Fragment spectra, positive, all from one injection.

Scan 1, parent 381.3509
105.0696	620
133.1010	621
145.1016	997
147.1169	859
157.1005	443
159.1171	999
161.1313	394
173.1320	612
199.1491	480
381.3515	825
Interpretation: Fragments: 173.1320 C13H17+, 159.1171 C12H15+, 157.1005 C12H13+, 147.1169 C11H15+, 105.0696 C8H9+. Composition C28H45+; not identified further. Confidence 0.97. Eluted at 8.2 min.

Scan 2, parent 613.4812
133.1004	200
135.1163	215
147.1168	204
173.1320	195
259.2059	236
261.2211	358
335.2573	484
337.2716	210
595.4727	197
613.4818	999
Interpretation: Assigned ions: 335.2573 C21H35O3+, 261.2211 C18H29O+. C39H65O5+; most likely C39H64O5 as [M+H]+. No structure assigned. Likely class: Glycerolipids. Confidence 0.96. Eluted at 8.3 min.

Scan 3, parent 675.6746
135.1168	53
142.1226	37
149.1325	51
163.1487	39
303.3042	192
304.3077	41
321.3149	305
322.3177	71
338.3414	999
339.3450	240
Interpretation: Main product ions: 338.3414 C22H44NO+, 321.3149 C22H41O+, 303.3042 C22H39+, 149.1325 C11H17+, 135.1168 C10H15+. Composition C44H87N2O2+; not identified further. Confidence 1.00. Eluted at 8.4 min.

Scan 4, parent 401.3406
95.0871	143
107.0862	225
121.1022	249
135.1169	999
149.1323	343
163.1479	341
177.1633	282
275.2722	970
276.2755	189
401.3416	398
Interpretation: Main product ions: 275.2722 C20H35+, 177.1633 C13H21+, 163.1479 C12H19+, 149.1323 C11H17+, 135.1169 C10H15+, 107.0862 C8H11+. Composition C27H45O2+; not identified further. Confidence 0.99. Eluted at 8.5 min.

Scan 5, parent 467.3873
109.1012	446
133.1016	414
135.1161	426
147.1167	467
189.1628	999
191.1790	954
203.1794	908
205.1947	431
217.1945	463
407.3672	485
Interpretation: Fragment formulas: 407.3672 C30H47+, 217.1945 C16H25+, 203.1794 C15H23+, 191.1790 C14H23+, 189.1628 C14H21+, 147.1167 C11H15+. Composition C32H51O2+; not identified further. Confidence 1.00. Eluted at 8.9 min.

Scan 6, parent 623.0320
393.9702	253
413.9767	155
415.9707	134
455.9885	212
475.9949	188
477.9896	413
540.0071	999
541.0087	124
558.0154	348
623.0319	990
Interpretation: Unknown. Eluted at 9.1 min.

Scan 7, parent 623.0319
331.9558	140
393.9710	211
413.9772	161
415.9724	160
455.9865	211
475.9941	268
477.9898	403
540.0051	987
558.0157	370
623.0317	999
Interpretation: Not annotated. Eluted at 9.1 min.

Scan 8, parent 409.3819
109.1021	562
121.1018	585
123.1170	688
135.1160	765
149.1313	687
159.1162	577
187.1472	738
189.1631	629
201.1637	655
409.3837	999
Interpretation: Fragments: 187.1472 C14H19+, 135.1160 C10H15+, 123.1170 C9H15+. Composition C30H49+; not identified further. Confidence 0.94. Eluted at 9.1 min.

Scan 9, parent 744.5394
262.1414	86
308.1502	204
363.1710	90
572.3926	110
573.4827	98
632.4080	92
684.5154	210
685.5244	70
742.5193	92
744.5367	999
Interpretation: Not annotated. Eluted at 9.4 min.

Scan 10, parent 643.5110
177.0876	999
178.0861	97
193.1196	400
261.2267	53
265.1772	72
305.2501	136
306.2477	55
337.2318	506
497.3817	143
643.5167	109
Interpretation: Not annotated. Eluted at 9.6 min.

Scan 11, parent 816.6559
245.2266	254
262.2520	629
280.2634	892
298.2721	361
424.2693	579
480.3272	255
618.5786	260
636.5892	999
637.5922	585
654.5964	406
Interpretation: C46H90NO10+; most likely C46H89NO10 as [M+H]+. No structure assigned. Confidence 0.95. Eluted at 9.8 min.

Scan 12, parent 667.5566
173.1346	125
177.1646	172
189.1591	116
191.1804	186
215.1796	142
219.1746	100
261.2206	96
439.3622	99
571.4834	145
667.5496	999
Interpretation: No annotation. Eluted at 10.4 min.

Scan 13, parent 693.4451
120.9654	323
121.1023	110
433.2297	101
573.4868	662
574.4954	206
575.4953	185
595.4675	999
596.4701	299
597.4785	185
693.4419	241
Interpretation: Peaks explained: 595.4675 C37H64NaO4+, 573.4868 C35H66NaO4+. Lipid PA 34:3 (C37H67O8P, [M+Na]+); chains and positions are not fixed. Confidence 0.92. Eluted at 10.8 min.

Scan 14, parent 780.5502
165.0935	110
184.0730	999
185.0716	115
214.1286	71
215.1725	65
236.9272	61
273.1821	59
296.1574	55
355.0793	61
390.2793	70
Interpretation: Main product ions: 390.2793 C27H36NO+, 184.0730 C5H15NO4P+. PC 36:5, C44H78NO8P, [M+H]+; phosphatidylcholine by its class-specific fragments. Only the total of carbons and double bonds is known. Eluted at 11.9 min.

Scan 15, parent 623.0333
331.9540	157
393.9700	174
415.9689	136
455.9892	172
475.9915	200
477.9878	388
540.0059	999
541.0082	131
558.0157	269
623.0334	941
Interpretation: Unknown. Eluted at 12.1 min.

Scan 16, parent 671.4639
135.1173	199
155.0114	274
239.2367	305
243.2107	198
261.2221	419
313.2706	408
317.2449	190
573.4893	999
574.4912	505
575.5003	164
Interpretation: C37H68O8P+; most likely C37H67O8P as [M+H]+. No structure assigned. Confidence 0.95. Eluted at 12.2 min.

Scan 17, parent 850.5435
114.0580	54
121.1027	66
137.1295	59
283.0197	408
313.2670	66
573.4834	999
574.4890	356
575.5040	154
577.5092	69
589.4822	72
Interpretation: Assigned ions: 589.4822 C37H65O5+, 575.5040 C37H67O4+, 283.0197 C8H12O9P+. Lipid: PI 34:3 (C43H77O13P, [M+NH4]+). Eluted at 12.4 min.

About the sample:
Source: Atta texana
Acquired on: maXis
Study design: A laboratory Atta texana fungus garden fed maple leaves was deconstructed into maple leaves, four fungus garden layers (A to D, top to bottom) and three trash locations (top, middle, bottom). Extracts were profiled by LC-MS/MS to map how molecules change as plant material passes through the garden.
Setting: fungus garden layer A
Extract: dichloromethane-methanol (2:1)
Material: fungus garden
Method: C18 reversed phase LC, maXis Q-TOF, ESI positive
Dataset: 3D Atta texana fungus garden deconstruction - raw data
Tags: Atta texana, Fungus-growing Atta texana
